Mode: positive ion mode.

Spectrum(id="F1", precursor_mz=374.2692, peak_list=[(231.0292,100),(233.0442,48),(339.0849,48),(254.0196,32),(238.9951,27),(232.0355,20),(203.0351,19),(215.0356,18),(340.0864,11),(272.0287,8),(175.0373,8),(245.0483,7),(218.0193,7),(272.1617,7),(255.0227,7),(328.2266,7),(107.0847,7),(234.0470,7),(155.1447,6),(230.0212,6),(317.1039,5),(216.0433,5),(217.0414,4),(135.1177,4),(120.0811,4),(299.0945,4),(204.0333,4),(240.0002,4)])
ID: No annotation. Retention time: 5.8 min.

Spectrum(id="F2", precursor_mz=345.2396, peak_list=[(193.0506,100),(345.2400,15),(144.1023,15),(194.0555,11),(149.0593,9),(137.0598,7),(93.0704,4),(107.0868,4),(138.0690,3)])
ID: Unassigned. Retention time: 6.4 min.

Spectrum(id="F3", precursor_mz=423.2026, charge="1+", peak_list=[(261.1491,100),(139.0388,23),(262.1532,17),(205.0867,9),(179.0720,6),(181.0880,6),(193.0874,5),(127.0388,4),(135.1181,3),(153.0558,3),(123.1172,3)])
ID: Composition C22H31O8+; not identified further. Retention time: 5.2 min.
Fragment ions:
127.0388 C6H7O3+
139.0388 C7H7O3+
179.0720 C10H11O3+
181.0880 C10H13O3+
193.0874 C11H13O3+
205.0867 C12H13O3+
261.1491 C16H21O3+ (C6H10O5 lost)

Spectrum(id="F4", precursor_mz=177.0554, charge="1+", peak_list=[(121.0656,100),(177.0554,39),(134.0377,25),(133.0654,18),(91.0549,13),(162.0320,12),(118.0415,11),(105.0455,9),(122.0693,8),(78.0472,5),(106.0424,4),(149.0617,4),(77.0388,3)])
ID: herniarin, C10H8O3, [M+H]+, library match (level 2). SMILES COc1ccc2ccc(=O)oc2c1 No standard was run, so an isomer is possible. (Phenylpropanoids and polyketides / Coumarins and derivatives). Retention time: 4.5 min.
Fragment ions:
77.0388 C6H5+ phenyl
91.0549 C7H7+ (C3H2O3 lost)
118.0415 C8H6O+•
121.0656 C8H9O+ (C2O2 lost)
133.0654 C9H9O+ (CO2 lost)
134.0377 C8H6O2+•
162.0320 C9H6O3+•
177.0554 precursor

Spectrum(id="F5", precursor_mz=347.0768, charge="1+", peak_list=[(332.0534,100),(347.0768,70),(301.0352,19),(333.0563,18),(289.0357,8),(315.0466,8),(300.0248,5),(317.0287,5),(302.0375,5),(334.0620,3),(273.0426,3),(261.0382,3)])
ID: Tentative: Limocitrin (C17H14O8, [M+H]+), COc1cc(-c2oc3c(OC)c(O)cc(O)c3c(=O)c2O)ccc1O, or a close isomer. (Flavonoids). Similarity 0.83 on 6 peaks. Retention time: 4.5 min.
Fragment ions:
289.0357 C14H9O7+ (C3H6O lost)
301.0352 C15H9O7+ (C2H6O lost)
317.0287 C15H9O8+ (C2H6 lost)
332.0534 C16H12O8+•
347.0768 precursor

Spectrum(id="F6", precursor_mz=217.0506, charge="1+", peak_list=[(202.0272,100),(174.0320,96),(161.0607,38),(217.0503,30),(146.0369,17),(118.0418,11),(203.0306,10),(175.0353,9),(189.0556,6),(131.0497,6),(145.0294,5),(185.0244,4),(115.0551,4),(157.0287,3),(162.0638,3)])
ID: Composition C12H9O4+; not identified further. Likely class: Coumarins and derivatives. Retention time: 4.9 min.
Fragment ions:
118.0418 C8H6O+•
131.0497 C9H7O+ (C3H2O3 lost)
145.0294 C9H5O2+ (C3H4O2 lost)
146.0369 C9H6O2+•
161.0607 C10H9O2+ (C2O2 lost)
174.0320 C10H6O3+•
189.0556 C11H9O3+ (CO lost)
202.0272 C11H6O4+•
217.0503 precursor

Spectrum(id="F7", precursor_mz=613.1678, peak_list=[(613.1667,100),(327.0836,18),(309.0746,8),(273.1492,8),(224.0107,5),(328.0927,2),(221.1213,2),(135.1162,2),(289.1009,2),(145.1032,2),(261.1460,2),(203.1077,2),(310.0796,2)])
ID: Unknown. Retention time: 6.0 min.

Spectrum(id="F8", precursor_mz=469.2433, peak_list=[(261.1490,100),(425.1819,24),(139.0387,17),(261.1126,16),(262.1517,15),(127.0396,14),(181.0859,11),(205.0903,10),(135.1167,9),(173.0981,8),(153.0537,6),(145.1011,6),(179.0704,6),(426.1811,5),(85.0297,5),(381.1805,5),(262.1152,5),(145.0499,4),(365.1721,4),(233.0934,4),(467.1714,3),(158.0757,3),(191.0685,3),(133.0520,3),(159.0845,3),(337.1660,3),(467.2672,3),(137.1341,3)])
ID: No annotation. Retention time: 5.1 min.

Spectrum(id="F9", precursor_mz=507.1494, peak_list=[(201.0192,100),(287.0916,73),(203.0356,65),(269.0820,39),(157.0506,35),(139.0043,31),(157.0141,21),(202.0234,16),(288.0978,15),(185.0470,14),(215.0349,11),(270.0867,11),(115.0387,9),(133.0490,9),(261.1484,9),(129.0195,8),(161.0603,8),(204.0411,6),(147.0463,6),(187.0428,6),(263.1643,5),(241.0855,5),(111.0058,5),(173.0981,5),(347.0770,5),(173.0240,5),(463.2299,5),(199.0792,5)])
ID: No confident match or formula. Retention time: 5.1 min.

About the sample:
Source given for the study: food metagenome
MS platform: maXis
Method: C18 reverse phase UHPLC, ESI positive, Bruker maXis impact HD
Extract: ethanol-water (19:1)
Setting: solid material, frozen
Material: Lime_raw
Food category: food_source_plant
Project: GFOP - Food - Beverage - Data set 1
Keywords: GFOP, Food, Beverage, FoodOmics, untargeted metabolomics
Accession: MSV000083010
